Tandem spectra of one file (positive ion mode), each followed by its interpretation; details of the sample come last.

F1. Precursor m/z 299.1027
ions = [(299.1032,9999,"C16H15N2O4+ (precursor)"),(281.0924,4829,"C16H13N2O3+"),(267.1230,3930),(249.0658,2344,"C15H9N2O2+"),(239.1281,1124),(239.0815,2778,"C14H11N2O2+"),(235.0968,1944),(211.0867,6049,"C13H11N2O+"),(207.1018,3984),(189.0911,1824,"C12H13O2+")]
What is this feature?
Ion C16H15N2O4+, likely [M+H]+ of C16H14N2O4; structure open. Elutes at 16.1 min.

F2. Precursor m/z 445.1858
ions = [(445.1856,1817,"C24H29O8+ (precursor)"),(429.0902,595),(427.2122,767),(427.1761,703,"C24H27O7+"),(359.0286,4111),(353.1386,527,"C21H21O5+"),(225.0436,562),(167.0556,1821,"C5H11O6+"),(149.0235,9999,"C8H5O3+"),(91.0574,1783)]
Annotation?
Composition C24H29O8+; not identified further. Elutes at 16.5 min.
Structure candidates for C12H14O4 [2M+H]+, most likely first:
- Monobutyl phthalate, CCCCOC(=O)c1ccccc1C(=O)O (0.08)
- Diethyl phthalate, CCOC(=O)c1ccccc1C(=O)OCC (0.03)
- other (0.89)

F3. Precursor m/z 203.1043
ions = [(203.1051,9999,"C11H16NaO2+ (precursor)"),(185.0962,601),(175.1120,848),(175.0755,815),(161.0963,1417,"C11H13O+"),(157.1014,666),(143.0857,763,"C11H11+"),(125.0962,683,"C8H13O+"),(107.0857,430,"C8H11+"),(97.1013,448,"C7H13+")]
Which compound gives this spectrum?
Composition C11H16NaO2+; not identified further. This ion alone may not settle the call. Elutes at 16.4 min.

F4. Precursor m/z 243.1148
ions = [(225.1039,4990,"C13H18ClO+"),(211.1331,5009),(193.1225,9999,"C12H17O2+"),(189.1276,5390,"C13H17O+"),(171.1169,3647,"C13H15+"),(169.0416,3828,"C9H10ClO+"),(165.1276,4858,"C11H17O+"),(147.1170,6371,"C11H15+"),(143.0260,9628,"C7H8ClO+"),(109.1013,9115,"C8H13+")]
Identity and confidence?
Composition C13H20ClO2+; not identified further. Elutes at 16.9 min.

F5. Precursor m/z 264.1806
ions = [(247.1542,1404,"C12H23O5+"),(215.1280,4028,"C11H19O4+"),(187.1330,2435,"C10H19O3+"),(183.1018,5180,"C10H15O3+"),(173.1174,9999,"C9H17O3+"),(165.0913,1027,"C10H13O2+"),(155.1067,2407,"C9H15O2+"),(137.0963,1034,"C9H13O+"),(119.0856,696,"C9H11+"),(109.1013,1772,"C8H13+")]
Which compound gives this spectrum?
Ion C12H26NO5+, likely [M+NH4]+ of C12H22O5; structure open. Elutes at 16.2 min.
Structure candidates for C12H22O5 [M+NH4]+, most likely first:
- dimethyl 2-hydroxydecanedioate, COC(=O)CCCCCCCC(O)C(=O)OC (0.45)
- dimethyl 2-methoxynonanedioate, COC(=O)CCCCCCC(OC)C(=O)OC (0.04)
- other (0.51)

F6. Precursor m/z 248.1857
ions = [(231.1593,9999,"C12H23O4+"),(217.1438,439,"C11H21O4+"),(199.1329,283),(185.1537,722,"C11H21O2+"),(181.1225,375),(163.1118,880,"C11H15O+"),(153.1275,3430,"C10H17O+"),(135.1169,2890,"C10H15+"),(97.0649,405,"C6H9O+"),(69.0701,436,"C5H9+")]
Annotation?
Ion C12H26NO4+, likely [M+NH4]+ of C12H22O4; structure open. Elutes at 17.7 min.
Structure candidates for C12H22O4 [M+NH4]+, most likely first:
- Dodecanedioic acid, O=C(O)CCCCCCCCCCC(=O)O (0.30)
- 11-methoxy-11-oxoundecanoic acid, COC(=O)CCCCCCCCCC(=O)O (0.28)
- other (0.42)

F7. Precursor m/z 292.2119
ions = [(257.1752,2069,"C14H25O4+"),(243.1592,2680,"C13H23O4+"),(225.1487,5810,"C13H21O3+"),(211.1331,1814,"C12H19O3+"),(193.1225,9999,"C12H17O2+"),(175.1119,3047,"C12H15O+"),(173.0811,1391),(165.1276,3230,"C11H17O+"),(147.1170,5371,"C11H15+"),(143.1068,2888,"C8H15O2+")]
Which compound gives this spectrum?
Ion C14H30NO5+, likely [M+NH4]+ of C14H26O5; structure open. Elutes at 17.8 min.

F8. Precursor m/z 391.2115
ions = [(391.2108,3469,"C22H31O6+ (precursor)"),(373.2017,2231,"C22H29O5+"),(359.1481,2192),(331.1538,2468,"C19H23O5+"),(327.1597,2536,"C20H23O4+"),(313.1799,2002,"C20H25O3+"),(313.1429,2214,"C19H21O4+"),(299.1643,3654,"C19H23O3+"),(173.0963,9999,"C12H13O+"),(149.0234,4006,"C8H5O3+")]
Identity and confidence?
Composition C22H31O6+; not identified further. Elutes at 17.6 min.

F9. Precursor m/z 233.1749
ions = [(215.1433,1575),(215.1069,2239),(187.1122,1743),(173.1328,2237),(173.0963,3181),(171.1381,9999,"C10H19O2+"),(159.1169,2253),(159.0806,1703),(145.1012,2323,"C11H13+"),(57.0702,6972,"C4H9+")]
Which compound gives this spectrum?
Ion C12H25O4+, likely [M+H]+ of C12H24O4; structure open. Elutes at 17.4 min.

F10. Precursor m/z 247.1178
ions = [(229.1226,1525),(201.1275,807),(187.1120,1595),(187.0758,1014),(173.0963,792),(159.1170,834),(119.0340,1183,"C4H7O4+"),(101.0235,9999,"C4H5O3+"),(97.0650,704,"C6H9O+"),(69.0700,1555,"C5H9+")]
Best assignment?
Ion C11H19O6+, likely [M+H]+ of C11H18O6; structure open. Elutes at 17.5 min.

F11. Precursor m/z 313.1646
ions = [(299.1490,6987,"C15H23O6+"),(281.1382,6342,"C15H21O5+"),(263.1283,4404,"C15H19O4+"),(253.1068,4165,"C13H17O5+"),(235.1331,5829,"C14H19O3+"),(221.1176,4523,"C13H17O3+"),(221.0812,4035),(203.1067,5634,"C13H15O2+"),(193.0863,4506,"C11H13O3+"),(113.0597,9999,"C6H9O2+")]
Annotation?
Ion C16H25O6+, likely [M+H]+ of C16H24O6; structure open. Elutes at 16.2 min.

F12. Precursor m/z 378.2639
ions = [(361.1645,1841),(360.1864,1214),(346.1698,1428),(346.1313,1452),(318.1407,1133),(301.1439,864),(300.1671,1146),(286.1517,871),(181.1224,9999,"C11H17O2+"),(169.0860,837,"C9H13O3+")]
Best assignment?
Composition C22H36NO4+; not identified further. Elutes at 16.5 min.

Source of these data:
Source given for the study: environmental samples
Study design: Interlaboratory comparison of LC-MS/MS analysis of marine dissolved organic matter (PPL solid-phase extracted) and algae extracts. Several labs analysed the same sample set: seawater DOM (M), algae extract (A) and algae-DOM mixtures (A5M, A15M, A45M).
Extract: PPL solid-phase extraction
Material: algae extract 15% in marine DOM
Method: laboratory 24
Dataset: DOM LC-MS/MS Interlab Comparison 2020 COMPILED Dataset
